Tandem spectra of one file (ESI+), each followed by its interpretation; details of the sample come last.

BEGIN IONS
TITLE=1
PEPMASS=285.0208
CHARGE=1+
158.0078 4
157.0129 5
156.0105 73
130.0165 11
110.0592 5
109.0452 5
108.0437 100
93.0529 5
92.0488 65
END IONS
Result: [M+H]+, C10H9ClN4O2S, c1(N)ccc(S(=O)(=O)Nc2ccc(Cl)nn2)cc1, Sulfachloropyridazine [level 2]. RT 2.8 min.
Fragment ions: 92.0488 C6H6N+ from *c1ccc(N)cc1; 108.0437 C6H6NO+ (loss of C4H4ClN3OS); 110.0592 C6H8NO+ (loss of C4H2ClN3OS); 130.0165 C4H5ClN3+ from *Nc1ccc(Cl)nn1; 156.0105 C6H6NO2S+ from *S(=O)(=O)c1ccc(N)cc1

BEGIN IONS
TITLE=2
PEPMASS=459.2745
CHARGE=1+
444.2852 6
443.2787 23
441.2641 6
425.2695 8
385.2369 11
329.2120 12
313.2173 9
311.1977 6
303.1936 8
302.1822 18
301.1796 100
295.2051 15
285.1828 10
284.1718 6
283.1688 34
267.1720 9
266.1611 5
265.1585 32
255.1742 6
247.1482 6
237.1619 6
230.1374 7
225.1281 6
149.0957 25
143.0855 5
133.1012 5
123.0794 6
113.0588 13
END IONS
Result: The ion is C27H39O6+. Estimated probability 0.99. RT 3.4 min.
Fragment ions: 113.0588 C6H9O2+; 133.1012 C10H13+; 143.0855 C11H11+; 149.0957 C10H13O+; 237.1619 C18H21+; 247.1482 C19H19+; 255.1742 C18H23O+; 265.1585 C19H21O+ (loss of C8H18O5); 267.1720 C19H23O+ (loss of C8H16O5); 283.1688 C19H23O2+ (loss of C8H16O4); 285.1828 C19H25O2+ (loss of C8H14O4); 295.2051 C21H27O+ (loss of C6H12O5); 301.1796 C19H25O3+ (loss of C8H14O3); 303.1936 C19H27O3+ (loss of C8H12O3); 311.1977 C21H27O2+ (loss of C6H12O4); 385.2369 C24H33O4+ (loss of C3H6O2)

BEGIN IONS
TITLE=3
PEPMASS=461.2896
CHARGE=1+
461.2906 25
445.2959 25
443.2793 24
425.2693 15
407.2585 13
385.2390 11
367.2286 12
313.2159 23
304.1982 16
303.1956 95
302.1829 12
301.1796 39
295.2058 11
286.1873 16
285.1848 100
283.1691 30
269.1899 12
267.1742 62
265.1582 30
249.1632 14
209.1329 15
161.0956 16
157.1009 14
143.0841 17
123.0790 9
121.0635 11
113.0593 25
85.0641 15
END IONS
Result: The ion is C27H41O6+. Estimated probability 0.98. RT 3.5 min.
Fragment ions: 85.0641 C5H9O+; 113.0593 C6H9O2+; 121.0635 C8H9O+; 143.0841 C11H11+; 157.1009 C12H13+; 161.0956 C11H13O+; 249.1632 C19H21+; 267.1742 C19H23O+ (loss of C8H18O5); 269.1899 C19H25O+ (loss of C8H16O5); 283.1691 C19H23O2+ (loss of C8H18O4); 285.1848 C19H25O2+ (loss of C8H16O4); 295.2058 C21H27O+ (loss of C6H14O5); 301.1796 C19H25O3+ (loss of C8H16O3); 303.1956 C19H27O3+ (loss of C8H14O3); 313.2159 C21H29O2+ (loss of C6H12O4); 443.2793 C27H39O5+ (loss of H2O); 461.2906 precursor

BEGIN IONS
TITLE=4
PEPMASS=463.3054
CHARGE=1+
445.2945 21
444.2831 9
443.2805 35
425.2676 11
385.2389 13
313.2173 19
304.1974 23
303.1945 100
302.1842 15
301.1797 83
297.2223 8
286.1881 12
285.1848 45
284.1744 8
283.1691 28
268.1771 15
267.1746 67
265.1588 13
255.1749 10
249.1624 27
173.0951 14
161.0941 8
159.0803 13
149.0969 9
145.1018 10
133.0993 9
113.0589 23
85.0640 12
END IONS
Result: The ion is C27H43O6+. Estimated probability 0.98. RT 3.6 min.
Fragment ions: 85.0640 C5H9O+; 113.0589 C6H9O2+; 159.0803 C11H11O+; 173.0951 C12H13O+; 249.1624 C19H21+; 285.1848 C19H25O2+ (loss of C8H18O4); 301.1797 C19H25O3+ (loss of C8H18O3); 303.1945 C19H27O3+ (loss of C8H16O3); 445.2945 C27H41O5+ (loss of H2O)

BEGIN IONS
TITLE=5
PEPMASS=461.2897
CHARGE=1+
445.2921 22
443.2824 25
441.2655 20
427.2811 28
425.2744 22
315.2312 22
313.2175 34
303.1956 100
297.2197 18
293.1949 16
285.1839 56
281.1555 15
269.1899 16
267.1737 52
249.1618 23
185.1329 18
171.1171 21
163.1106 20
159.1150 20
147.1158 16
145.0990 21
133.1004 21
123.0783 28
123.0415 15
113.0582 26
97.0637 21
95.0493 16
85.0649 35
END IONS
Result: The ion is C27H41O6+. Estimated probability 0.90. RT 3.8 min.
Fragment ions: 85.0649 C5H9O+; 95.0493 C6H7O+; 97.0637 C6H9O+; 133.1004 C10H13+; 147.1158 C11H15+; 163.1106 C11H15O+; 249.1618 C19H21+; 267.1737 C19H23O+ (loss of C8H18O5); 269.1899 C19H25O+ (loss of C8H16O5); 285.1839 C19H25O2+ (loss of C8H16O4); 293.1949 C14H29O6+ (loss of C13H12); 297.2197 C21H29O+ (loss of C6H12O5); 303.1956 C19H27O3+ (loss of C8H14O3); 315.2312 C21H31O2+ (loss of C6H10O4)

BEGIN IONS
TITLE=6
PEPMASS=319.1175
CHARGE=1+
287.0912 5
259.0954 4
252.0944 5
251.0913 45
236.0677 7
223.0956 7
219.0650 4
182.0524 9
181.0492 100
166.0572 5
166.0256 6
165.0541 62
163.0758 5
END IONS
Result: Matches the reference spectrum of Dechlorogriseofulvin. Formula C17H18O6, ion [M+H]+, structure COC1=CC(=O)CC(C)C12Oc1cc(OC)cc(OC)c1C2=O. RT 3.8 min.
Fragment ions: 165.0541 C9H9O3+ (loss of C8H10O3); 181.0492 C9H9O4+ (loss of C8H10O2); 219.0650 C12H11O4+ (loss of C5H8O2); 223.0956 C12H15O4+ (loss of C5H4O2); 251.0913 C13H15O5+ (loss of C4H4O); 259.0954 C15H15O4+ (loss of C2H4O2); 287.0912 C16H15O5+ (loss of CH4O)

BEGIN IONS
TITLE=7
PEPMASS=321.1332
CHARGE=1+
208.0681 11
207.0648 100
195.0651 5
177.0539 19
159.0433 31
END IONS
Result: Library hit: mycophenolic acid; C17H20O6; [M+H]+; COc1c(C)c2c(c(O)c1CC=C(C)CCC(=O)O)C(=O)OC2. No standard was run, so an isomer is possible. RT 4.0 min.
Fragment ions: 159.0433 C10H7O2+ (loss of C7H14O4); 177.0539 C10H9O3+ (loss of C7H12O3); 195.0651 C10H11O4+ from *c1c(O)c2c(c(C)c1OC)COC2=O; 207.0648 C11H11O4+ from *Cc1c(O)c2c(c(C)c1OC)COC2=O

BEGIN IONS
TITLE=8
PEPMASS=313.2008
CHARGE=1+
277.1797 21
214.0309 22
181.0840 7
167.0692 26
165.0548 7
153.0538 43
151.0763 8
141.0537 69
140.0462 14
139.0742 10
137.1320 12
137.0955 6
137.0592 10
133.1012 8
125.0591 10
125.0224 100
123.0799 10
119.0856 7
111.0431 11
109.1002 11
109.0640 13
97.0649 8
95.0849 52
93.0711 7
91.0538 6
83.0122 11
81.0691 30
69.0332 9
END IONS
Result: C17H29O5+; most likely C17H28O5 as [M+H]+. No structure assigned. Estimated probability 0.99. RT 4.0 min.
Fragment ions: 69.0332 C4H5O+; 81.0691 C6H9+; 83.0122 C4H3O2+; 91.0538 C7H7+; 95.0849 C7H11+; 97.0649 C6H9O+; 109.0640 C7H9O+; 109.1002 C8H13+; 111.0431 C6H7O2+; 119.0856 C9H11+ (loss of C8H18O5); 125.0224 C6H5O3+ (loss of C11H24O2); 125.0591 C7H9O2+ (loss of C10H20O3); 133.1012 C10H13+ (loss of C7H16O5); 137.0592 C8H9O2+ (loss of C9H20O3); 137.0955 C9H13O+ (loss of C8H16O4); 137.1320 C10H17+ (loss of C7H12O5); 139.0742 C8H11O2+ (loss of C9H18O3); 140.0462 C7H8O3+•; 141.0537 C7H9O3+ (loss of C10H20O2); 153.0538 C8H9O3+ (loss of C9H20O2); 165.0548 C9H9O3+ (loss of C8H20O2); 167.0692 C9H11O3+ (loss of C8H18O2); 277.1797 C17H25O3+ (loss of 2 H2O)

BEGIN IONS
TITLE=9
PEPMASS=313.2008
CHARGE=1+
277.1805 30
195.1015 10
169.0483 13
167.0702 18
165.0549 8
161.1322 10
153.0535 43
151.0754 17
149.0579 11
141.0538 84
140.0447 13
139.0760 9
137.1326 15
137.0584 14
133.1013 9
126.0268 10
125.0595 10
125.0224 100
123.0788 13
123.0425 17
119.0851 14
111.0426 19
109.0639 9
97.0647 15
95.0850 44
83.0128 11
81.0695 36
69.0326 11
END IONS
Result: C17H29O5+; most likely C17H28O5 as [M+H]+. No structure assigned. Estimated probability 0.99. RT 4.1 min.
Fragment ions: 69.0326 C4H5O+; 81.0695 C6H9+; 83.0128 C4H3O2+; 95.0850 C7H11+; 97.0647 C6H9O+; 109.0639 C7H9O+; 111.0426 C6H7O2+; 119.0851 C9H11+ (loss of C8H18O5); 125.0224 C6H5O3+ (loss of C11H24O2); 125.0595 C7H9O2+ (loss of C10H20O3); 133.1013 C10H13+ (loss of C7H16O5); 137.0584 C8H9O2+ (loss of C9H20O3); 137.1326 C10H17+ (loss of C7H12O5); 141.0538 C7H9O3+ (loss of C10H20O2); 151.0754 C9H11O2+ (loss of C8H18O3); 153.0535 C8H9O3+ (loss of C9H20O2); 161.1322 C12H17+ (loss of C5H12O5); 167.0702 C9H11O3+ (loss of C8H18O2); 169.0483 C8H9O4+ (loss of C9H20O); 195.1015 C11H15O3+ (loss of C6H14O2)

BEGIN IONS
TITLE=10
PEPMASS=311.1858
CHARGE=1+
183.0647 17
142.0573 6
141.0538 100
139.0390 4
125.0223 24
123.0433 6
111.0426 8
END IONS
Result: C17H27O5+; most likely C17H26O5 as [M+H]+. No structure assigned. Estimated probability 0.91. RT 4.2 min.
Structure candidates for C17H26O5 [M+H]+, most likely first: CCCCCCCC(O)CC(=O)Cc1cc(O)c(C)c(=O)o1 (in silico): 0.14; CC(=CC(C)CCO)CCC(O)Cc1cc(O)c(C)c(=O)o1: 0.05; Sclerketide D, CC(=CC(C)C(C)O)CCC(O)Cc1cc(O)c(C)c(=O)o1: 0.04; none of these: 0.77
Fragment ions: 111.0426 C6H7O2+; 125.0223 C6H5O3+ (loss of C11H22O2); 139.0390 C7H7O3+ (loss of C10H20O2); 141.0538 C7H9O3+ (loss of C10H18O2); 183.0647 C9H11O4+ (loss of C8H16O)

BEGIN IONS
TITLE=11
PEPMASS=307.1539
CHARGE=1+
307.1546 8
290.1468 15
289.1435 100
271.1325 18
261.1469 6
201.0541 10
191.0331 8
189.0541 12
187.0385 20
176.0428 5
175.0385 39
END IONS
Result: The ion is C17H23O5+. Estimated probability 1.00. RT 4.5 min.
Fragment ions: 175.0385 C10H7O3+ (loss of C7H16O2); 189.0541 C11H9O3+ (loss of C6H14O2); 191.0331 C10H7O4+ (loss of C7H16O); 261.1469 C16H21O3+ (loss of CH2O2); 271.1325 C17H19O3+ (loss of 2 H2O); 289.1435 C17H21O4+ (loss of H2O); 307.1546 precursor

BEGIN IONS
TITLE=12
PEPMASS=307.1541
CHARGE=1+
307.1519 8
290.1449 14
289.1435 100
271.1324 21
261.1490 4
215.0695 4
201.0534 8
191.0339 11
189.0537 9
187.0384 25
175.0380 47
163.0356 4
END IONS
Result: C17H23O5+; most likely C17H22O5 as [M+H]+. No structure assigned. Estimated probability 0.91. RT 4.6 min.
Fragment ions: 175.0380 C10H7O3+ (loss of C7H16O2); 189.0537 C11H9O3+ (loss of C6H14O2); 191.0339 C10H7O4+ (loss of C7H16O); 271.1324 C17H19O3+ (loss of 2 H2O); 289.1435 C17H21O4+ (loss of H2O); 307.1519 precursor

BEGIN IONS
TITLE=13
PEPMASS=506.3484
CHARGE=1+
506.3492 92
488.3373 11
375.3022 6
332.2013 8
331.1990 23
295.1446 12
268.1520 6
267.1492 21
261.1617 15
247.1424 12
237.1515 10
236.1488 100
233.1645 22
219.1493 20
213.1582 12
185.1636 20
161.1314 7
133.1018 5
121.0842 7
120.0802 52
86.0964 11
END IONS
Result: Lipid: LDGTS 19:5 (C29H47NO6, [M+H]+). RT 4.9 min.
Fragment ions: 120.0802 C8H10N+; 161.1314 C12H17+; 236.1488 C10H22NO5+; 261.1617 C20H21+; 375.3022 C28H39+ (loss of CH9NO6); 488.3373 C29H46NO5+ (loss of H2O); 506.3492 precursor

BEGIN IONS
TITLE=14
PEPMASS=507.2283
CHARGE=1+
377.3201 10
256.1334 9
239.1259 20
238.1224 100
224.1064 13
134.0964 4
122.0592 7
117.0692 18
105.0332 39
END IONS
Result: Level 2: Asperphenamate | C32H30N2O4 | [M+H]+ | O=C(NC(COC(=O)C(Cc1ccccc1)NC(=O)c1ccccc1)Cc1ccccc1)c1ccccc1. RT 5.0 min.
Fragment ions: 105.0332 C7H5O+ benzoyl; 117.0692 C9H9+; 122.0592 C7H8NO+ from *NC(=O)c1ccccc1; 134.0964 C9H12N+; 224.1064 C15H14NO+ from *C(Cc1ccccc1)NC(=O)c1ccccc1; 238.1224 C16H16NO+ from *CC(Cc1ccccc1)NC(=O)c1ccccc1; 256.1334 C16H18NO2+

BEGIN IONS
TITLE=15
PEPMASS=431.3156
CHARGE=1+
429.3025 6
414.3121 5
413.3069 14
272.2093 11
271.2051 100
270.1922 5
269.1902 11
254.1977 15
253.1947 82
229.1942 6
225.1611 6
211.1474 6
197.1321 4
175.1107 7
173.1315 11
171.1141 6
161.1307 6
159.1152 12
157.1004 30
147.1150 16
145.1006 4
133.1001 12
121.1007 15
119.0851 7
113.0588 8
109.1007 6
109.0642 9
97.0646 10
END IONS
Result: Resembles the [M+H]+ spectrum of diosgenin (CC1CCC2(OC1)OC1CC3C4CC=C5CC(O)CCC5(C)C4CCC3(C)C1C2C, m/z 415.3207); the precursor differs by +O. (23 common, 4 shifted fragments) Formula C27H42O4, [M+H]+. Suggests an extra oxygen (hydroxylated or oxidized form). The formula is firmer than the structure. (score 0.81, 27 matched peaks). RT 5.0 min.
Fragment ions: 97.0646 C6H9O+; 109.0642 C7H9O+; 109.1007 C8H13+; 119.0851 C9H11+; 121.1007 C9H13+; 133.1001 C10H13+; 145.1006 C11H13+; 157.1004 C12H13+; 159.1152 C12H15+; 173.1315 C13H17+; 175.1107 C12H15O+; 197.1321 C15H17+; 211.1474 C16H19+; 253.1947 C19H25+ (loss of C8H18O4); 269.1902 C19H25O+ (loss of C8H18O3); 271.2051 C19H27O+ (loss of C8H16O3)

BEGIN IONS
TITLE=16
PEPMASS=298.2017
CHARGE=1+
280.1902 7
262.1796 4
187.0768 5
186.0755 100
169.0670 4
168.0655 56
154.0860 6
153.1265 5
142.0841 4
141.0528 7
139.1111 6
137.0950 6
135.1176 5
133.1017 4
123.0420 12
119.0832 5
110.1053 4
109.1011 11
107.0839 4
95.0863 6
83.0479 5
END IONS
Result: C16H28NO4+; most likely C16H27NO4 as [M+H]+. No structure assigned. Estimated probability 0.92. RT 5.0 min.
Fragment ions: 83.0479 C5H7O+; 109.1011 C8H13+ (loss of C8H15NO4); 137.0950 C9H13O+ (loss of C7H15NO3); 139.1111 C9H15O+ (loss of C7H13NO3); 153.1265 C10H17O+ (loss of C6H11NO3); 154.0860 C8H12NO2+ (loss of C8H16O2); 168.0655 C8H10NO3+ (loss of C8H18O); 186.0755 C8H12NO4+ (loss of C8H16); 262.1796 C16H24NO2+ (loss of 2 H2O); 280.1902 C16H26NO3+ (loss of H2O)

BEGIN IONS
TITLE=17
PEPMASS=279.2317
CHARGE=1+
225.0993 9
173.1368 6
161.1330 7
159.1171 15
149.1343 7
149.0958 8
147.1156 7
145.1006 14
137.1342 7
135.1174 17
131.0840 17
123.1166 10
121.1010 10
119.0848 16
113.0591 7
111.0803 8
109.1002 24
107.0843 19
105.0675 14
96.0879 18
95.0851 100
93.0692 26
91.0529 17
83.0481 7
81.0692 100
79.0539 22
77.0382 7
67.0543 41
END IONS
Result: The ion is C18H31O2+. Estimated probability 1.00. RT 5.1 min.
Fragment ions: 67.0543 C5H7+; 77.0382 C6H5+; 79.0539 C6H7+; 81.0692 C6H9+ (loss of C12H22O2); 83.0481 C5H7O+ (loss of C13H24O); 91.0529 C7H7+ (loss of C11H24O2); 93.0692 C7H9+ (loss of C11H22O2); 95.0851 C7H11+ (loss of C11H20O2); 107.0843 C8H11+ (loss of C10H20O2); 109.1002 C8H13+ (loss of C10H18O2); 111.0803 C7H11O+ (loss of C11H20O); 113.0591 C6H9O2+ (loss of C12H22); 119.0848 C9H11+ (loss of C9H20O2); 121.1010 C9H13+ (loss of C9H18O2); 123.1166 C9H15+ (loss of C9H16O2); 131.0840 C10H11+ (loss of C8H20O2); 145.1006 C11H13+ (loss of C7H18O2); 147.1156 C11H15+ (loss of C7H16O2); 149.0958 C10H13O+ (loss of C8H18O)

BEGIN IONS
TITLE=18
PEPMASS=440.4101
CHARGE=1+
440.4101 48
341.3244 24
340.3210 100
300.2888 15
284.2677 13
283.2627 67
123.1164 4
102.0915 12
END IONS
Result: C27H54NO3+; most likely C27H53NO3 as [M+H]+. No structure assigned. Estimated probability 0.94. RT 5.2 min.
Structure candidates for C27H53NO3 [M+H]+, most likely first: CCCCCCCCCCCCCCCC(=O)OCCN1C(C)(C)CC(O)CC1(C)C (in silico): 0.20; none of these: 0.80
Fragment ions: 102.0915 C5H12NO+; 123.1164 C9H15+; 283.2627 C18H35O2+ (loss of C9H19NO); 300.2888 C18H38NO2+ (loss of C9H16O); 340.3210 C21H42NO2+ (loss of C6H12O); 440.4101 precursor

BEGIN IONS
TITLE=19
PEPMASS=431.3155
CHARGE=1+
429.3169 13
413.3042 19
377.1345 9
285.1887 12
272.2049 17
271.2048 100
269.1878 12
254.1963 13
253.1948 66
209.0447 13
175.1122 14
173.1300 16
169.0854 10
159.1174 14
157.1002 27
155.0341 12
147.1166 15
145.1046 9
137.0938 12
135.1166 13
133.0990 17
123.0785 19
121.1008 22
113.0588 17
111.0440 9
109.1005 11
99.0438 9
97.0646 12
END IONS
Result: The ion is C27H43O4+. Estimated probability 0.99. RT 5.2 min.
Fragment ions: 97.0646 C6H9O+; 99.0438 C5H7O2+; 109.1005 C8H13+; 111.0440 C6H7O2+; 113.0588 C6H9O2+; 121.1008 C9H13+; 135.1166 C10H15+; 147.1166 C11H15+; 155.0341 C7H7O4+; 157.1002 C12H13+; 169.0854 C9H13O3+; 253.1948 C19H25+ (loss of C8H18O4); 269.1878 C19H25O+ (loss of C8H18O3); 271.2048 C19H27O+ (loss of C8H16O3); 413.3042 C27H41O3+ (loss of H2O)

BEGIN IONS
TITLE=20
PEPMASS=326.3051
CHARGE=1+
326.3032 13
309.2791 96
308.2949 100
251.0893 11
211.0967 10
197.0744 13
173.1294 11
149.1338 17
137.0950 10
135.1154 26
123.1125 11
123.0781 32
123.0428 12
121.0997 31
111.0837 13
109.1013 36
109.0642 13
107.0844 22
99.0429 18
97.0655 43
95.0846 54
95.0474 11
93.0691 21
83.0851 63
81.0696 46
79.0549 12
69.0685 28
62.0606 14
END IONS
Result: The ion is C20H40NO2+. Estimated probability 1.00. RT 5.8 min.
Fragment ions: 81.0696 C6H9+; 83.0851 C6H11+; 93.0691 C7H9+; 95.0846 C7H11+; 99.0429 C5H7O2+; 107.0844 C8H11+; 109.0642 C7H9O+; 109.1013 C8H13+; 121.0997 C9H13+; 135.1154 C10H15+ (loss of C10H25NO2); 137.0950 C9H13O+ (loss of C11H27NO); 308.2949 C20H38NO+ (loss of H2O); 309.2791 C20H37O2+ (loss of NH3); 326.3032 precursor

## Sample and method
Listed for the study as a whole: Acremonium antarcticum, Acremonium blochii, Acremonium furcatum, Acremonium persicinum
MS platform: impact HD
Preparation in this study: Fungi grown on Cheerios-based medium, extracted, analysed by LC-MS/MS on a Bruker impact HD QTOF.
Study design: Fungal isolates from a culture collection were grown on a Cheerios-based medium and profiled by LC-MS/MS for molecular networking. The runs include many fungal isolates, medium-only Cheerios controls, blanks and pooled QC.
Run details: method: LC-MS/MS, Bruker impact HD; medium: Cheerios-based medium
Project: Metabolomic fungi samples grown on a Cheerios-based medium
Keywords: Metabolomic, fungi, Microbes, Cheerios
